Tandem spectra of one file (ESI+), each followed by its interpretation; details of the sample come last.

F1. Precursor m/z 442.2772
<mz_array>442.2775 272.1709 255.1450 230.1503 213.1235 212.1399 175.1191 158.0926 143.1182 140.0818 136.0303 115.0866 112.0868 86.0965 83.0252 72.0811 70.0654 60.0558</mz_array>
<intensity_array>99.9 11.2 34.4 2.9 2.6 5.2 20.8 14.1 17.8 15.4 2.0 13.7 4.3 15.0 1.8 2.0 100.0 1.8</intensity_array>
<ann>"precursor" "C11H22N5O3+" "C11H19N4O3+" "" "" "C10H18N3O2+" "C6H15N4O2+" "C6H12N3O2+" "C7H15N2O+" "C6H10N3O+" "" "C5H11N2O+" "C5H10N3+" "C5H12N+" "" "" "C4H8N+" ""</ann>
Call: Likely formula C19H35N7O5 ([M+H]+, ion C19H36N7O5+). Likely class: Polypeptides. (p = 0.98). tR 0.6 min.

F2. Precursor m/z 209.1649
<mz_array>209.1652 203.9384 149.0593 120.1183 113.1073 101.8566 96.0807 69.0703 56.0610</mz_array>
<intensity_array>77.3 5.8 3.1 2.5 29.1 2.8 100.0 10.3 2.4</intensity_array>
<ann>"precursor" "" "" "" "C6H13N2+ (C6H8O lost)" "" "C6H10N+" "C5H9+" ""</ann>
Call: Composition C12H21N2O+; not identified further. (p = 0.99). tR 0.9 min.
Candidates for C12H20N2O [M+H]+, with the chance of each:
  1-(3,4,5,6-tetrahydro-2H-azepin-7-yl)azepan-2-one, O=C1CCCCCN1C1=NCCCCC1: 0.12
  something else: 0.88

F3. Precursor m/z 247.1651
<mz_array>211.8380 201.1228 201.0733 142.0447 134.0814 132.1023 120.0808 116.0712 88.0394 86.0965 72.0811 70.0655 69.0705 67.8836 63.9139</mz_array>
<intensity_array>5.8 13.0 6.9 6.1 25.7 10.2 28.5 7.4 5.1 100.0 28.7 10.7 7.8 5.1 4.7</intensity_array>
<ann>"" "C9H17N2O3+ (C2H6O lost)" "" "" "C5H12NO3+" "C6H14NO2+" "C8H10N+" "C5H10NO2+" "C3H6NO2+" "C5H12N+" "C4H10N+" "C4H8N+" "C5H9+" "" ""</ann>
Call: Likely formula C11H22N2O4 ([M+H]+, ion C11H23N2O4+). Likely class: Carboxylic acids and derivatives. (p = 0.98). tR 0.8 min.
Candidates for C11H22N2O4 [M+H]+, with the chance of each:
  CC(C)CC(N)C(=O)NC(C(=O)O)C(C)CO (in silico): 0.08
  CCC(C)C(N)C(=O)NC(C(=O)O)C(C)CO (in silico): 0.05
  something else: 0.87

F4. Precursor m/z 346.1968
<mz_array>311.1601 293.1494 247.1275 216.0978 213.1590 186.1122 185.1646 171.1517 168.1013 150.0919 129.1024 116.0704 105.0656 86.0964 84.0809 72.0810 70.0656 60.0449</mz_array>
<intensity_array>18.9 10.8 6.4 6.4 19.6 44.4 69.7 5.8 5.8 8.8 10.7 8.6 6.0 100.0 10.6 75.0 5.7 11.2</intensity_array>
<ann>"C15H23N2O5+ (H2O + NH3 lost)" "C15H21N2O4+ (2 H2O + NH3 lost)" "" "C8H14N3O4+" "C11H21N2O2+" "C9H16NO3+" "C10H21N2O+" "" "C9H14NO2+" "C9H12NO+" "C6H13N2O+" "C5H10NO2+" "C3H9N2O2+" "C5H12N+" "C5H10N+" "C4H10N+" "C4H8N+" "C2H6NO+"</ann>
Call: Likely formula C15H27N3O6 ([M+H]+, ion C15H28N3O6+). Likely class: Polypeptides. (p = 0.99). tR 0.6 min.
Candidates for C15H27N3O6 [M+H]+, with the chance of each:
  Val-Leu-Asp, CC(C)CC(NC(=O)C(N)C(C)C)C(=O)NC(CC(=O)O)C(=O)O: 0.07
  Val-Ile-Asp, CCC(C)C(NC(=O)C(N)C(C)C)C(=O)NC(CC(=O)O)C(=O)O: 0.04
  something else: 0.89

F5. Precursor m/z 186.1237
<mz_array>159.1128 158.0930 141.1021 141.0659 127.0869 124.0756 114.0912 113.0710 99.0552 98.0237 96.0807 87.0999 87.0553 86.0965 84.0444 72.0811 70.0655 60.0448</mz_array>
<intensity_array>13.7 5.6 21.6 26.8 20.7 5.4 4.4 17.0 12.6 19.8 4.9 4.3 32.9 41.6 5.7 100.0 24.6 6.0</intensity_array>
<ann>"C7H15N2O2+ (HCN lost)" "C6H12N3O2+ (C2H4 lost)" "C7H13N2O+ (CH3NO lost)" "C6H9N2O2+ (C2H7N lost)" "C6H11N2O+ (C2H5NO lost)" "C7H10NO+ (CH6N2O lost)" "C6H12NO+ (C2H4N2O lost)" "C5H9N2O+ (C3H7NO lost)" "C4H7N2O+ (C4H9NO lost)" "C4H4NO2+ (C4H12N2 lost)" "C6H10N+ (C2H6N2O2 lost)" "" "C3H7N2O+ (C5H9NO lost)" "C5H12N+" "C4H6NO+" "C4H10N+" "C4H8N+" "C2H6NO+"</ann>
Call: Composition C8H16N3O2+; not identified further. Likely class: Carboxylic acids and derivatives. (p = 0.98). tR 0.7 min.

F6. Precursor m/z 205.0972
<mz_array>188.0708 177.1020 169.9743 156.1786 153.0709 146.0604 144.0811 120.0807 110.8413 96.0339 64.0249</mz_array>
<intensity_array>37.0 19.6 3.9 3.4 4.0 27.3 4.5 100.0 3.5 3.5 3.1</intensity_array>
<ann>"C11H10NO2+ (NH3 lost)" "C10H13N2O+ (CO lost)" "" "" "" "C9H8NO+ (C2H5NO lost)" "C10H10N+ (CH3NO2 lost)" "C8H10N+ (C3H3NO2 lost)" "" "" ""</ann>
Call: Composition C11H13N2O2+; not identified further. (p = 1.00). tR 0.8 min.
Candidates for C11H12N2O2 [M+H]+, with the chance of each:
  O=C1CNC(=O)C(Cc2ccccc2)N1: 0.25
  something else: 0.75

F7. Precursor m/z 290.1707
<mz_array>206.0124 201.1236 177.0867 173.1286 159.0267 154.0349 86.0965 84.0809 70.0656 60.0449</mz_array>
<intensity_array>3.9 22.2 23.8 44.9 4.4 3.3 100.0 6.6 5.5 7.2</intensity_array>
<ann>"" "C9H17N2O3+ (C3H7NO2 lost)" "C6H13N2O4+" "C8H17N2O2+" "" "" "C5H12N+" "C5H10N+" "C4H8N+" "C2H6NO+"</ann>
Call: Likely formula C12H23N3O5 ([M+H]+, ion C12H24N3O5+). Likely class: Polypeptides. (p = 0.98). tR 0.6 min.
Candidates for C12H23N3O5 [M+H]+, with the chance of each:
  Ile-Ser-Ala, CCC(C)C(N)C(=O)NC(CO)C(=O)NC(C)C(=O)O: 0.46
  Leu-Ser-Ala, CC(C)CC(N)C(=O)NC(CO)C(=O)NC(C)C(=O)O: 0.09
  something else: 0.45

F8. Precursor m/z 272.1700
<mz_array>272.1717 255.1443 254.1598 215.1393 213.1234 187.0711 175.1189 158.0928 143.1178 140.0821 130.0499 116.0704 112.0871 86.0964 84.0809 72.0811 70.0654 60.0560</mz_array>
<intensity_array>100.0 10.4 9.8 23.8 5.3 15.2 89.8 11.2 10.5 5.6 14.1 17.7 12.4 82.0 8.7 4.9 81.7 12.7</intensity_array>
<ann>"precursor" "C11H19N4O3+ (NH3 lost)" "" "" "C10H17N2O3+ (CH5N3 lost)" "" "C6H15N4O2+ (C5H7NO lost)" "C6H12N3O2+" "C7H15N2O+" "C6H10N3O+" "" "C5H10NO2+" "C5H10N3+" "C5H12N+" "C5H10N+" "C4H10N+" "C4H8N+" ""</ann>
Call: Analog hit: isoleucylarginine | CCC(C)C(N)C(=O)NC(CCCN=C(N)N)C(=O)O | [M+H]+ | delta -16.0313 | -CH4. So [M+H]+ of C11H21N5O3. The link is tentative. tR 0.6 min.

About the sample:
Source: Mus musculus
Acquired on: Q Exactive
Study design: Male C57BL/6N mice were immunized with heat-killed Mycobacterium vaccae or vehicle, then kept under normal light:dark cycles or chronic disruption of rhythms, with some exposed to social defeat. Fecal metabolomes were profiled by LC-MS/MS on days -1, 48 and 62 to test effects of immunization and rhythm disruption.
This injection: strain: C57BL/6N; setting: chronic disruption of rhythms; time: day 48; social defeat: SD; material: feces; treatment: heat-killed Mycobacterium vaccae immunization (vs vehicle); latitude and longitude as deposited: 40.10 N, 107.25 W; method: C18 reverse phase, positive mode, Q Exactive
Title: ONR Primary - Stool
Keywords: GNPS, stool, sleep, metabolomics
